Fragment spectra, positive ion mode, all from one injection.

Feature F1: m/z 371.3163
309.280	100	C20H37O2+
247.243	45
121.101	26	C9H13+
135.117	21	C10H15+
265.254	19	C18H33O+
95.086	16	C7H11+
149.133	13	C11H17+
109.101	11	C8H13+
107.085	7	C8H11+
97.101	6	C7H13+
What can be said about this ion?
Ion C22H43O4+, likely [M+H]+ of C22H42O4; structure open. Likely class: Fatty Acyls. Confidence 0.99. Retention 11.1 min.
Structure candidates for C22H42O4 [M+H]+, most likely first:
  2-(2-hydroxyethoxy)ethyl (Z)-octadec-9-enoate, CCCCCCCCC=CCCCCCCCC(=O)OCCOCCO (0.48)
  something else (0.52)

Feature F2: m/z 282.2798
282.280	100	C18H36NO+ (precursor)
247.243	12	C18H31+
265.254	11	C18H33O+
97.101	5	C7H13+
114.092	4	C6H12NO+
111.117	4	C8H15+
128.107	4	C7H14NO+
135.117	3	C10H15+
149.133	3	C11H17+
95.086	3	C7H11+
Which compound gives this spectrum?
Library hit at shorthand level: FA 18:1 amide | C18H35NO | [M+H]+. The chain is known only by its carbons and double bonds. Class: fatty acid amide. Retention 13.5 min.

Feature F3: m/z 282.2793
282.280	100	C18H36NO+ (precursor)
265.253	24	C18H33O+
247.243	24	C18H31+
97.101	13	C7H13+
114.091	9	C6H12NO+
111.117	9	C8H15+
135.117	9	C10H15+
128.107	9	C7H14NO+
149.133	8	C11H17+
95.086	7	C7H11+
Which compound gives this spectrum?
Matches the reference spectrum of FA 18:1 amide: C18H35NO, ion [M+H]+. Belongs to fatty acid amide. Retention 6.2 min.

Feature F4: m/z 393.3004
259.243	100	C19H31+
135.117	10	C10H15+
287.238	8	C20H31O+
393.297	8	C24H41O4+ (precursor)
177.164	6	C13H21+
149.133	5	C11H17+
125.133	5	C9H17+
What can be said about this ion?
Ion formula C24H41O4+; adduct and structure open. Confidence 1.00. Retention 9.6 min.

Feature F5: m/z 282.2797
282.280	100	C18H36NO+ (precursor)
247.243	22	C18H31+
265.253	21	C18H33O+
97.101	9	C7H13+
114.092	7	C6H12NO+
128.107	7	C7H14NO+
135.117	6	C10H15+
111.117	6	C8H15+
149.133	6	C11H17+
95.086	6	C7H11+
Best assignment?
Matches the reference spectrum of FA 18:1 amide: C18H35NO, ion [M+H]+. Belongs to fatty acid amide. Retention 12.1 min.

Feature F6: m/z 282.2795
282.280	100	C18H36NO+ (precursor)
247.242	22	C18H31+
265.253	21	C18H33O+
97.101	11	C7H13+
111.117	7	C8H15+
114.091	7	C6H12NO+
128.107	7	C7H14NO+
95.086	6	C7H11+
135.117	5	C10H15+
109.101	5	C8H13+
Identity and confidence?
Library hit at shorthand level: FA 18:1 amide | C18H35NO | [M+H]+. Retention 11.0 min.

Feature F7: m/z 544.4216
184.134	100	C10H18NO2+
334.223	90	C16H32NO6+
255.232	77	C16H31O2+
102.055	11	C4H8NO2+
252.144	4	C10H22NO6+
Best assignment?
Best ion formula, uncertain: C30H58NO7+. Confidence 0.55. Retention 9.8 min.

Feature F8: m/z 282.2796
282.280	100	C18H36NO+ (precursor)
265.253	21	C18H33O+
247.243	20	C18H31+
97.101	8	C7H13+
111.117	7	C8H15+
114.092	7	C6H12NO+
135.117	6	C10H15+
149.133	6	C11H17+
128.107	5	C7H14NO+
109.101	5	C8H13+
Which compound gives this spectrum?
Ion formula C18H36NO+; adduct and structure open. Likely class: Fatty Acyls. Confidence 1.00. Retention 13.3 min.

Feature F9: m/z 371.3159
309.280	100	C20H37O2+
247.243	48
121.102	26	C9H13+
135.117	24	C10H15+
265.253	16	C18H33O+
109.101	15	C8H13+
149.133	14	C11H17+
95.086	11	C7H11+
163.149	9	C12H19+
97.101	8	C7H13+
Which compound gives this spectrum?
Ion C22H43O4+, likely [M+H]+ of C22H42O4; structure open. Likely class: Fatty Acyls. Confidence 1.00. Retention 10.8 min.
Structure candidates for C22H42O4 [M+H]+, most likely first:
  2-(2-hydroxyethoxy)ethyl (Z)-octadec-9-enoate, CCCCCCCCC=CCCCCCCCC(=O)OCCOCCO (0.48)
  something else (0.52)

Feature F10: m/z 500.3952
290.197	100	C14H28NO5+
184.134	65	C10H18NO2+
255.232	63	C16H31O2+
102.055	7	C4H8NO2+
Annotation?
Best ion formula, uncertain: C28H54NO6+. Confidence 0.85. Retention 10.2 min.

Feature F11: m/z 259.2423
259.246	100
135.117	23	C10H15+
149.133	15	C11H17+
125.133	10	C9H17+
177.165	8	C13H21+
109.101	7	C8H13+
163.149	7	C12H19+
203.180	7	C15H23+
123.117	5	C9H15+
161.133	4	C12H17+
Best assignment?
Ion formula C19H31+; adduct and structure open. Confidence 1.00. Retention 9.6 min.

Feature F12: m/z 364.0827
364.083	100	C21H18NOS2+ (precursor)
105.070	23	C8H9+
260.020	14	C13H10NOS2+
286.036	13	C15H12NOS2+
166.986	2
197.097	1	C14H13O+
Annotation?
Ion C21H18NOS2+, likely [M+H]+ of C21H17NOS2; structure open. Confidence 0.98. Retention 7.3 min.

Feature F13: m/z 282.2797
282.280	100	C18H36NO+ (precursor)
265.254	23	C18H33O+
247.243	22	C18H31+
114.092	8	C6H12NO+
97.101	8	C7H13+
111.117	8	C8H15+
135.117	6	C10H15+
149.133	6	C11H17+
95.086	6	C7H11+
128.107	5	C7H14NO+
Which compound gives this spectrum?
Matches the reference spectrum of FA 18:1 amide: C18H35NO, ion [M+H]+. Double-bond position and branching are not determined. Retention 12.5 min.

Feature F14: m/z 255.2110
255.211	100	C19H27+ (precursor)
159.117	25	C12H15+
173.133	24	C13H17+
185.133	19	C14H17+
199.149	16	C15H19+
213.164	12	C16H21+
133.101	7	C10H13+
109.101	6	C8H13+
171.117	6	C13H15+
97.101	5	C7H13+
Best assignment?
Ion formula C19H27+; adduct and structure open. Confidence 1.00. Retention 7.3 min.

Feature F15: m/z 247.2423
247.243	100	C18H31+ (precursor)
121.101	19	C9H13+
135.117	16	C10H15+
149.133	8	C11H17+
107.086	6	C8H11+
163.149	5	C12H19+
95.086	4	C7H11+
109.101	3	C8H13+
124.087	3
177.164	3	C13H21+
Best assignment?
Ion formula C18H31+; adduct and structure open. Confidence 1.00. Retention 10.9 min.

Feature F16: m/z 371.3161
309.280	100	C20H37O2+
247.243	39
121.101	22	C9H13+
135.117	21	C10H15+
265.253	19	C18H33O+
95.086	11	C7H11+
149.133	10	C11H17+
109.101	10	C8H13+
97.101	6	C7H13+
107.086	6	C8H11+
Best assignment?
Ion C22H43O4+, likely [M+H]+ of C22H42O4; structure open. Likely class: Fatty Acyls. Confidence 1.00. Retention 11.2 min.
Structure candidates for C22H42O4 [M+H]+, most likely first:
  2-(2-hydroxyethoxy)ethyl (Z)-octadec-9-enoate, CCCCCCCCC=CCCCCCCCC(=O)OCCOCCO (0.48)
  something else (0.52)

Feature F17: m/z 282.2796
282.280	100	C18H36NO+ (precursor)
247.243	22	C18H31+
265.253	22	C18H33O+
97.101	9	C7H13+
114.092	8	C6H12NO+
111.117	7	C8H15+
135.117	6	C10H15+
128.107	6	C7H14NO+
149.133	6	C11H17+
142.123	5	C8H16NO+
Identity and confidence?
Lipid FA 18:1 amide (C18H35NO, [M+H]+), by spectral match. (fatty acid amide). Retention 11.6 min.

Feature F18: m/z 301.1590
301.159	100	C22H21O+ (precursor)
223.112	62	C16H15O+
105.070	12	C8H9+
145.065	3	C10H9O+
Identity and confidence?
Ion formula C22H21O+; adduct and structure open. Confidence 0.97. Retention 8.5 min.

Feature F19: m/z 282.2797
282.280	100	C18H36NO+ (precursor)
247.243	23	C18H31+
265.253	21	C18H33O+
97.101	13	C7H13+
114.092	10	C6H12NO+
111.117	9	C8H15+
135.117	9	C10H15+
128.107	8	C7H14NO+
149.133	7	C11H17+
95.086	7	C7H11+
What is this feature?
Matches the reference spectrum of FA 18:1 amide: C18H35NO, ion [M+H]+. Retention 7.4 min.

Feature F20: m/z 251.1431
251.144	100	C18H19O+ (precursor)
105.070	15	C8H9+
173.096	1	C12H13O+
What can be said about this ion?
Ion formula C18H19O+; adduct and structure open. Confidence 0.98. Retention 8.5 min.

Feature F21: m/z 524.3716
184.074	100	C5H15NO4P+
104.107	55	C5H14NO+
524.372	32	C26H55NO7P+ (precursor)
506.362	11	C26H53NO6P+
Best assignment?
lysophosphatidylcholine; LPC 18:0; C26H54NO7P; [M+H]+. Retention 9.5 min.

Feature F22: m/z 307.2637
307.263	100	C20H35O2+ (precursor)
95.086	9	C7H11+
109.101	7	C8H13+
123.117	6	C9H15+
245.227	5	C18H29+
137.133	3	C10H17+
151.149	2	C11H19+
149.133	2	C11H17+
163.149	2	C12H19+
121.102	2	C9H13+
What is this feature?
Ion formula C20H35O2+; adduct and structure open. Confidence 1.00. Retention 9.7 min.

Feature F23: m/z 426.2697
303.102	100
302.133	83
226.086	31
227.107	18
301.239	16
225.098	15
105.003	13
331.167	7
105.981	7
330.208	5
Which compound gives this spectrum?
Not annotated. Retention 8.7 min.

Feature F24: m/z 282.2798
282.280	100	C18H36NO+ (precursor)
247.243	23	C18H31+
265.254	22	C18H33O+
97.101	10	C7H13+
111.117	8	C8H15+
114.092	8	C6H12NO+
128.107	7	C7H14NO+
135.117	6	C10H15+
95.086	6	C7H11+
149.133	6	C11H17+
Annotation?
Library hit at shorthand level: FA 18:1 amide | C18H35NO | [M+H]+. Retention 13.0 min.

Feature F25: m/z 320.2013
105.070	100	C8H9+
320.202	23	C22H26NO+ (precursor)
Annotation?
Ion formula C22H26NO+; adduct and structure open. Confidence 0.98. Retention 6.7 min.

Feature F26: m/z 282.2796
282.280	100	C18H36NO+ (precursor)
265.253	23	C18H33O+
247.243	21	C18H31+
97.101	9	C7H13+
114.092	9	C6H12NO+
135.117	6	C10H15+
111.117	6	C8H15+
149.133	6	C11H17+
128.107	6	C7H14NO+
100.076	5	C5H10NO+
Identity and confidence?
[M+H]+ of FA 18:1 amide, C18H35NO; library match, given at the level the spectrum supports. Compound class: fatty acid amide. Retention 12.3 min.

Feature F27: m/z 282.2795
282.280	100	C18H36NO+ (precursor)
247.243	23	C18H31+
265.254	21	C18H33O+
114.092	8	C6H12NO+
97.101	8	C7H13+
111.117	8	C8H15+
135.117	6	C10H15+
149.133	6	C11H17+
128.107	5	C7H14NO+
142.123	5	C8H16NO+
Which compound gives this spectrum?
FA 18:1 amide, C18H35NO, [M+H]+ (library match). Retention 9.1 min.

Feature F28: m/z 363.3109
133.086	100
195.123	44	C8H19O5+
177.113	16
151.097	15	C6H15O4+
107.071	11
97.101	5
363.310	5	C20H43O5+ (precursor)
Best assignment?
C20H42O5, seen as [M+H]+. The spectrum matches 3,6,9,12-Tetraoxatetracosan-1-ol, CCCCCCCCCCCCOCCOCCOCCOCCO (MSI level 2). Chain, branch and double-bond positions are not determined. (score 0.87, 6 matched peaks). Retention 7.8 min.

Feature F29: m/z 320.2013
105.070	100	C8H9+
320.202	22	C22H26NO+ (precursor)
197.950	4
What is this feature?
Ion C22H26NO+, likely [M+NH4]+ of C22H22O; structure open. Confidence 0.95. Retention 7.6 min.
Structure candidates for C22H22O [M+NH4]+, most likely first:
  3,4-bis(1-phenylethyl)phenol, CC(c1ccccc1)c1ccc(O)cc1C(C)c1ccccc1 (0.16)
  3,5-bis(1-phenylethyl)phenol, CC(c1ccccc1)c1cc(O)cc(C(C)c2ccccc2)c1 (0.06)
  something else (0.78)

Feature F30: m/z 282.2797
282.280	100	C18H36NO+ (precursor)
247.243	25	C18H31+
265.253	23	C18H33O+
97.101	14	C7H13+
114.092	10	C6H12NO+
111.117	9	C8H15+
135.117	9	C10H15+
128.107	9	C7H14NO+
149.133	8	C11H17+
95.086	7	C7H11+
Which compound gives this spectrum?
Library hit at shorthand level: FA 18:1 amide | C18H35NO | [M+H]+. (fatty acid amide). Retention 7.5 min.

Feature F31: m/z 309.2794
309.280	100	C20H37O2+ (precursor)
97.101	2	C7H13+
95.086	2	C7H11+
121.102	1	C9H13+
109.101	1	C8H13+
135.118	1	C10H15+
99.044	1	C5H7O2+
111.117	1	C8H15+
247.243	1	C18H31+
123.118	1	C9H15+
What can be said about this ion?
Ion formula C20H37O2+; adduct and structure open. Confidence 1.00. Retention 11.1 min.

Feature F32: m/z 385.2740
385.275	100	C25H37O3+ (precursor)
93.070	46	C7H9+
119.086	34	C9H11+
91.054	33	C7H7+
105.070	31	C8H9+
95.086	31	C7H11+
107.086	30	C8H11+
131.086	28	C10H11+
133.102	25	C10H13+
117.070	21	C9H9+
Identity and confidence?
Ion formula C25H37O3+; adduct and structure open. Confidence 1.00. Retention 11.9 min.

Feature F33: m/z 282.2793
282.280	100	C18H36NO+ (precursor)
247.242	20	C18H31+
265.253	19	C18H33O+
114.091	8	C6H12NO+
97.101	8	C7H13+
128.107	6	C7H14NO+
111.117	6	C8H15+
135.117	6	C10H15+
149.133	5	C11H17+
95.086	5	C7H11+
What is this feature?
C18H35NO, seen as [M+H]+: FA 18:1 amide. Retention 8.3 min.

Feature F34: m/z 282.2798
265.277	100
109.149	13
212.238	12	C14H30N+
95.029	7
237.241	4
What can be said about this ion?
Ion formula C18H36NO+; adduct and structure open. Confidence 0.92. Retention 10.7 min.

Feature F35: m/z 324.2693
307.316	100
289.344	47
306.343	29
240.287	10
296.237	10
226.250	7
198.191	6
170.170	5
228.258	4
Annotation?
No annotation. Retention 13.1 min.

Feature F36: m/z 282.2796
282.279	100	C18H36NO+ (precursor)
265.253	22	C18H33O+
247.243	22	C18H31+
97.101	10	C7H13+
111.117	7	C8H15+
128.107	7	C7H14NO+
114.091	7	C6H12NO+
135.117	6	C10H15+
149.133	6	C11H17+
95.086	5	C7H11+
Best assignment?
FA 18:1 amide, C18H35NO, [M+H]+ (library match). Compound class: fatty acid amide. Retention 9.2 min.

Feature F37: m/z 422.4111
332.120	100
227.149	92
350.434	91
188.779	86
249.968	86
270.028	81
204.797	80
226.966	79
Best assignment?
Unassigned. Retention 13.6 min.

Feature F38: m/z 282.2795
282.280	100	C18H36NO+ (precursor)
265.253	11	C18H33O+
247.242	11	C18H31+
114.091	5	C6H12NO+
97.101	5	C7H13+
128.107	4	C7H14NO+
111.117	3	C8H15+
142.123	3	C8H16NO+
135.117	3	C10H15+
149.133	3	C11H17+
Annotation?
FA 18:1 amide, C18H35NO, [M+H]+ (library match). Double-bond position and branching are not determined. Class: fatty acid amide. Retention 9.5 min.

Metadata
Species: Homo sapiens
Acquired on: LTQ Orbitrap Velos
Treatment: SARS-CoV-2 infection (USA-WA1/2020)
Strain: HEK293T-ACE2
Material: cells
Project: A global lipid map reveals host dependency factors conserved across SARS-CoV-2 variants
